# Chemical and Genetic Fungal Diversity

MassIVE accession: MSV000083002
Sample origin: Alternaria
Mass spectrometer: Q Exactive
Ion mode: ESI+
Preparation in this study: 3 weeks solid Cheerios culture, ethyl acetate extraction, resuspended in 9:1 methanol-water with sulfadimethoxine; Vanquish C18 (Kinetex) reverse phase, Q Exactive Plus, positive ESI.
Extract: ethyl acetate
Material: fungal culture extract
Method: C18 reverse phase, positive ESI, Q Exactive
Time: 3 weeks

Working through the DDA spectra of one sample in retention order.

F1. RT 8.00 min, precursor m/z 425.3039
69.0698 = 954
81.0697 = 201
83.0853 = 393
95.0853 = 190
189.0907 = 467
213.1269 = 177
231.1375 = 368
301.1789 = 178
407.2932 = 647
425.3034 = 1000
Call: The ion is C28H41O3+.
Peak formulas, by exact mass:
- m/z 425.3034 C28H41O3+ precursor
- m/z 407.2932 C28H39O2+
- m/z 301.1789 C19H25O3+
- m/z 231.1375 C15H19O2+
- m/z 213.1269 C15H17O+
- m/z 189.0907 C12H13O2+
- m/z 95.0853 C7H11+
- m/z 83.0853 C6H11+
- m/z 81.0697 C6H9+
- m/z 69.0698 C5H9+

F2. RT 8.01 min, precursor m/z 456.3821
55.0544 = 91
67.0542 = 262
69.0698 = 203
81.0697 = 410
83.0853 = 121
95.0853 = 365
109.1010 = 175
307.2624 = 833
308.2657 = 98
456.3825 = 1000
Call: Ion formula probably C30H50NO2+.
Peak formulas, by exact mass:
- m/z 456.3825 C30H50NO2+ precursor
- m/z 307.2624 C20H35O2+
- m/z 109.1010 C8H13+
- m/z 95.0853 C7H11+
- m/z 83.0853 C6H11+
- m/z 81.0697 C6H9+
- m/z 69.0698 C5H9+
- m/z 67.0542 C5H7+
- m/z 55.0544 C4H7+

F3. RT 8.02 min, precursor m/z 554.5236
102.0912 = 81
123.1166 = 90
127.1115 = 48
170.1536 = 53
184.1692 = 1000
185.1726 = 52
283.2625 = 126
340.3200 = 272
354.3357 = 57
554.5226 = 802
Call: Ion formula probably C33H68N3O3+. This ion alone may not settle the call.
Peak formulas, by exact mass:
- m/z 554.5226 C33H68N3O3+ precursor
- m/z 354.3357 C22H44NO2+
- m/z 340.3200 C21H42NO2+
- m/z 283.2625 C18H35O2+
- m/z 184.1692 C11H22NO+
- m/z 170.1536 C10H20NO+
- m/z 127.1115 C8H15O+
- m/z 123.1166 C9H15+
- m/z 102.0912 C5H12NO+

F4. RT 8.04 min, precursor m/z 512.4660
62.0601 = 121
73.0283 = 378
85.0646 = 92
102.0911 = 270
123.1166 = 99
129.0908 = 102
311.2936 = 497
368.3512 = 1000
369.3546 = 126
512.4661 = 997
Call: The ion is C31H62NO4+. Likely class: Fatty Acyls.
Peak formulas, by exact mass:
- m/z 512.4661 C31H62NO4+ precursor
- m/z 368.3512 C23H46NO2+
- m/z 311.2936 C20H39O2+
- m/z 129.0908 C7H13O2+
- m/z 123.1166 C9H15+
- m/z 102.0911 C5H12NO+
- m/z 85.0646 C5H9O+
- m/z 73.0283 C3H5O2+
- m/z 62.0601 C2H8NO+

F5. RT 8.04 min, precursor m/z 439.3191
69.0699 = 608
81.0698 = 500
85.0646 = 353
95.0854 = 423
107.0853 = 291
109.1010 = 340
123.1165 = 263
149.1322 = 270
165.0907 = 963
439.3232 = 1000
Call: No annotation.

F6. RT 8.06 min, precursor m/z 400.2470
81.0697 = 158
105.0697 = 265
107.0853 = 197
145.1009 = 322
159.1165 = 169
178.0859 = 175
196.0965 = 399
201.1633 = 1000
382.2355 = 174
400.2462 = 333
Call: [M+H]+ of C24H33NO4. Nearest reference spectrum Altersetin, C1(=O)C(=C(O)C2(C)C(C=CC=CC)C=CC3CC(C)CCC32)C(O)=NC1C(C)O; the fit is partial, so an isomer is as likely. Ambiguous: CC=CC=CC1C=CC2CC(C)CCC2C1(C)C(=O)c1c(O)[nH]c(C(C)O)c1O fits too.
Peak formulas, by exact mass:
- m/z 400.2462 C24H34NO4+ precursor
- m/z 382.2355 C24H32NO3+
- m/z 201.1633 C15H21+
- m/z 196.0965 C10H14NO3+
- m/z 178.0859 C10H12NO2+
- m/z 159.1165 C12H15+
- m/z 145.1009 C11H13+
- m/z 107.0853 C8H11+
- m/z 105.0697 C8H9+
- m/z 81.0697 C6H9+

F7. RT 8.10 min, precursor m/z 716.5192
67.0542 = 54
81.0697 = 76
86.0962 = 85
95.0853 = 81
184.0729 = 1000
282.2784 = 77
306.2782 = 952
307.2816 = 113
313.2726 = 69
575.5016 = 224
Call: Ion formula probably C39H75NO8P+. Likely class: Glycerophospholipids.
Peak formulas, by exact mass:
- m/z 575.5016 C37H67O4+
- m/z 313.2726 C19H37O3+
- m/z 306.2782 C20H36NO+
- m/z 282.2784 C18H36NO+
- m/z 184.0729 C5H15NO4P+
- m/z 95.0853 C7H11+
- m/z 86.0962 C5H12N+
- m/z 81.0697 C6H9+
- m/z 67.0542 C5H7+

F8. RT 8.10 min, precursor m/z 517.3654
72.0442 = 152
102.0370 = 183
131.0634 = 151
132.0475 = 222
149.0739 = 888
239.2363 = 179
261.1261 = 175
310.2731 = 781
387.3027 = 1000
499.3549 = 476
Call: Ion C27H53N2O5S+, likely [M+H]+ of C27H52N2O5S; structure open.
Candidates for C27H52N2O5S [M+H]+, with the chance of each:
- CCCCCCCCCCCCCCCC(=O)SCCNC(=O)CCNC(=O)C(O)C(C)(C)CO (in silico) 0.14
- CC(C)CCCCCCCCCCCCC(=O)SCCNC(=O)CCNC(=O)C(O)C(C)(C)CO (in silico) 0.03
- other 0.83
Peak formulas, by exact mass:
- m/z 499.3549 C27H51N2O4S+
- m/z 387.3027 C21H43N2O2S+
- m/z 310.2731 C19H36NO2+
- m/z 239.2363 C16H31O+
- m/z 149.0739 C5H13N2OS+
- m/z 132.0475 C5H10NOS+
- m/z 131.0634 C5H11N2S+
- m/z 102.0370 C4H8NS+
- m/z 72.0442 C3H6NO+

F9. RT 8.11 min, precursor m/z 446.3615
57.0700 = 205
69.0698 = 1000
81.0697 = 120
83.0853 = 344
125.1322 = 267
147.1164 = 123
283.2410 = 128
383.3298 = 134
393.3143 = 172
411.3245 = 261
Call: Ion C28H48NO3+, likely [M+NH4]+ of C28H44O3; structure open.
Candidates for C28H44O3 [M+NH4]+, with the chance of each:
- Ergosterol peroxide, CC(C)C(C)C=CC(C)C1CCC2C1(C)CCC1C23C=CC2(CC(O)CCC12C)OO3 0.30
- other 0.70
Peak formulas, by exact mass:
- m/z 411.3245 C28H43O2+
- m/z 393.3143 C28H41O+
- m/z 383.3298 C27H43O+
- m/z 283.2410 C21H31+
- m/z 147.1164 C11H15+
- m/z 125.1322 C9H17+
- m/z 83.0853 C6H11+
- m/z 81.0697 C6H9+
- m/z 69.0698 C5H9+
- m/z 57.0700 C4H9+

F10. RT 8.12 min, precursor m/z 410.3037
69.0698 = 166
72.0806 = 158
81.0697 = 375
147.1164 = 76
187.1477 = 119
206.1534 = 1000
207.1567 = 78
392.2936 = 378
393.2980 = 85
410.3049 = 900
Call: The ion is C27H40NO2+.
Peak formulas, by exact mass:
- m/z 410.3049 C27H40NO2+ precursor
- m/z 392.2936 C27H38NO+
- m/z 206.1534 C13H20NO+
- m/z 187.1477 C14H19+
- m/z 147.1164 C11H15+
- m/z 81.0697 C6H9+
- m/z 72.0806 C4H10N+
- m/z 69.0698 C5H9+

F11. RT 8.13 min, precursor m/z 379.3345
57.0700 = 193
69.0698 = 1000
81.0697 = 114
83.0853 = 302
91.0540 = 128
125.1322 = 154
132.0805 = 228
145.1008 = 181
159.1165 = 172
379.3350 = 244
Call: The ion is C28H43+. Likely class: Steroids and steroid derivatives.
Candidates, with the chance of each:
- Ergosterol, CC(C)C(C)C=CC(C)C1CCC2C3=CC=C4CC(O)CCC4(C)C3CCC21C as [M+H-H2O]+ 0.26
- CC(C)C(C)C=CC(C)C1CCC2C3C(O)C=C4CC(O)CCC4(C)C3CCC12C as [M+H-2H2O]+ 0.08
- CC1=C(C=CC2=CCCC3(C)C2CCC3C(C)C=CC(C)C(C)C)CC(O)CC1 as [M+H-H2O]+ 0.04
- ergosta-7,22-diene-3beta,6beta-diol, CC(C)C(C)C=CC(C)C1CCC2C3=CC(O)C4CC(O)CCC4(C)C3CCC21C as [M+H-2H2O]+ 0.03
- other 0.59
Peak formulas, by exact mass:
- m/z 379.3350 C28H43+ precursor
- m/z 159.1165 C12H15+
- m/z 145.1008 C11H13+
- m/z 125.1322 C9H17+
- m/z 91.0540 C7H7+
- m/z 83.0853 C6H11+
- m/z 81.0697 C6H9+
- m/z 69.0698 C5H9+
- m/z 57.0700 C4H9+

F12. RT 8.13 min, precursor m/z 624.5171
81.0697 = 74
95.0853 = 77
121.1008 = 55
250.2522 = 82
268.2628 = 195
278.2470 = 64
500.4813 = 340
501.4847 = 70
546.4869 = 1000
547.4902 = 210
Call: The ion is C37H70NO6+.
Peak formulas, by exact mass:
- m/z 546.4869 C35H64NO3+
- m/z 500.4813 C34H62NO+
- m/z 278.2470 C18H32NO+
- m/z 268.2628 C17H34NO+
- m/z 250.2522 C17H32N+
- m/z 95.0853 C7H11+
- m/z 81.0697 C6H9+

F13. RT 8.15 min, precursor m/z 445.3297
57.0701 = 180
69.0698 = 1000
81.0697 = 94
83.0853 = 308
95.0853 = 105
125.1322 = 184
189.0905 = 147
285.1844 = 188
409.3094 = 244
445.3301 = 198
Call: Ion C28H45O4+, likely [M+H]+ of C28H44O4; structure open.
Candidates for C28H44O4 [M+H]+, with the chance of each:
- 3beta,5alpha,9alpha-trihydroxyergosta-7,22-dien-6-one, CC(C)C(C)C=CC(C)C1CCC2C3=CC(=O)C4(O)CC(O)CCC4(C)C3(O)CCC21C 0.32
- CC(C)C(C)C=CC(C)C1CCC2C1(C)CCC1C23OOC2(C=C3O)CC(O)CCC12C 0.07
- 5,9-Epidioxy-3-hydroxyergost-7-en-6-one, CC(C)C(C)CCC(C)C1CCC2C3=CC(=O)C45CC(O)CCC4(C)C3(CCC21C)OO5 0.04
- CC(C)C(C)C=CC(C)C1CCC2C1(C)CCC1C23OOC2(CC(O)CCC12C)C1OC13 0.03
- other 0.54
Peak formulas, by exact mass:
- m/z 445.3301 C28H45O4+ precursor
- m/z 409.3094 C28H41O2+
- m/z 285.1844 C19H25O2+
- m/z 189.0905 C12H13O2+
- m/z 125.1322 C9H17+
- m/z 95.0853 C7H11+
- m/z 83.0853 C6H11+
- m/z 81.0697 C6H9+
- m/z 69.0698 C5H9+
- m/z 57.0701 C4H9+

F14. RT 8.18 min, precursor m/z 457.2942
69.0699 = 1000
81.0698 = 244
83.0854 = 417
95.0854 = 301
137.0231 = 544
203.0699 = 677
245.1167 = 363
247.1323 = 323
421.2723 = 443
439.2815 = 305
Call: The ion is C28H41O5+.
Peak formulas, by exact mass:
- m/z 421.2723 C28H37O3+
- m/z 247.1323 C15H19O3+
- m/z 245.1167 C15H17O3+
- m/z 203.0699 C12H11O3+
- m/z 137.0231 C7H5O3+
- m/z 95.0854 C7H11+
- m/z 83.0854 C6H11+
- m/z 81.0698 C6H9+
- m/z 69.0699 C5H9+

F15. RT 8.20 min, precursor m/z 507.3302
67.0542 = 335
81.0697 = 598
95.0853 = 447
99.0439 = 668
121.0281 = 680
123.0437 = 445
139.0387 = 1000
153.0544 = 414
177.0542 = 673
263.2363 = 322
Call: The ion is C29H47O7+.
Peak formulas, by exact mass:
- m/z 263.2363 C18H31O+
- m/z 177.0542 C10H9O3+
- m/z 153.0544 C8H9O3+
- m/z 139.0387 C7H7O3+
- m/z 123.0437 C7H7O2+
- m/z 121.0281 C7H5O2+
- m/z 99.0439 C5H7O2+
- m/z 95.0853 C7H11+
- m/z 81.0697 C6H9+
- m/z 67.0542 C5H7+

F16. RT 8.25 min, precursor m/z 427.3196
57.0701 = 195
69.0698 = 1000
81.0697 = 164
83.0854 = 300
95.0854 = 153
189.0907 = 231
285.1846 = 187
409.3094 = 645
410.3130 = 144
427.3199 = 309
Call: Ion C28H43O3+, likely [M+H]+ of C28H42O3; structure open. Likely class: Steroids and steroid derivatives.
Candidates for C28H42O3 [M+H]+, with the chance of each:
- 5,8-Epidioxyergosta-6,9(11),22-trien-3-ol, CC(C)C(C)C=CC(C)C1CCC2C34C=CC5(CC(O)CCC5(C)C3=CCC12C)OO4 0.07
- CC(C)C(C)C=CC(C)C1CCC2C3C(=O)C4OC45CC(O)CCC5(C)C3=CCC12C 0.06
- other 0.87
Peak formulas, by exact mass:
- m/z 427.3199 C28H43O3+ precursor
- m/z 409.3094 C28H41O2+
- m/z 285.1846 C19H25O2+
- m/z 189.0907 C12H13O2+
- m/z 95.0854 C7H11+
- m/z 83.0854 C6H11+
- m/z 81.0697 C6H9+
- m/z 69.0698 C5H9+
- m/z 57.0701 C4H9+

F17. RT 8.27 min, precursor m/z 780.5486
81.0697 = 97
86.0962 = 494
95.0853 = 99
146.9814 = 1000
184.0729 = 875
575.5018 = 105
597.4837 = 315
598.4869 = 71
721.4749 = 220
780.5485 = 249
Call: Ion C42H80NNaO8P+, likely [M+Na]+ of C42H80NO8P; structure open. Likely class: Glycerophospholipids.
Peak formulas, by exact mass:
- m/z 780.5485 C42H80NNaO8P+ precursor
- m/z 721.4749 C39H71NaO8P+
- m/z 575.5018 C37H67O4+
- m/z 146.9814 C2H5NaO4P+
- m/z 95.0853 C7H11+
- m/z 86.0962 C5H12N+
- m/z 81.0697 C6H9+

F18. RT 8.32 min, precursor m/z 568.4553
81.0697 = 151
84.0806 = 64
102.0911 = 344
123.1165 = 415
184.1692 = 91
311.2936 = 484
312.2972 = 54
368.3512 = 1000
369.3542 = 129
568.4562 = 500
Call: Ion C33H62NO6+, likely [M+H]+ of C33H61NO6; structure open. Likely class: Fatty Acyls.
Candidates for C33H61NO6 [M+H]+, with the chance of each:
- CCCCCCCCCCCCCCCCCC(=O)OCCN1C(C)(C)CC(OC(=O)CCC(=O)O)CC1(C)C (in silico) 0.22
- other 0.78
Peak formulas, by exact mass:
- m/z 568.4562 C33H62NO6+ precursor
- m/z 368.3512 C23H46NO2+
- m/z 311.2936 C20H39O2+
- m/z 184.1692 C11H22NO+
- m/z 123.1165 C9H15+
- m/z 102.0911 C5H12NO+
- m/z 84.0806 C5H10N+
- m/z 81.0697 C6H9+

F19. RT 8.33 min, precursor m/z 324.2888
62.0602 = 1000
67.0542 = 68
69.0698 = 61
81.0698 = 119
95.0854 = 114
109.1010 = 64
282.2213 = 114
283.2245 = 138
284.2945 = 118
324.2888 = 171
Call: Lipid NAE 18:2 (C20H37NO2, [M+H]+); chains and positions are not fixed.
Peak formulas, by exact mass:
- m/z 324.2888 C20H38NO2+ precursor
- m/z 109.1010 C8H13+
- m/z 95.0854 C7H11+
- m/z 81.0698 C6H9+
- m/z 69.0698 C5H9+
- m/z 67.0542 C5H7+
- m/z 62.0602 C2H8NO+

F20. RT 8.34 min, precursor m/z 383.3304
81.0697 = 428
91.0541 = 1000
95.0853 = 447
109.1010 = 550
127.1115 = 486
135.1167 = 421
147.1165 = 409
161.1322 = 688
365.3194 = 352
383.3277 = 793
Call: No confident match or formula.
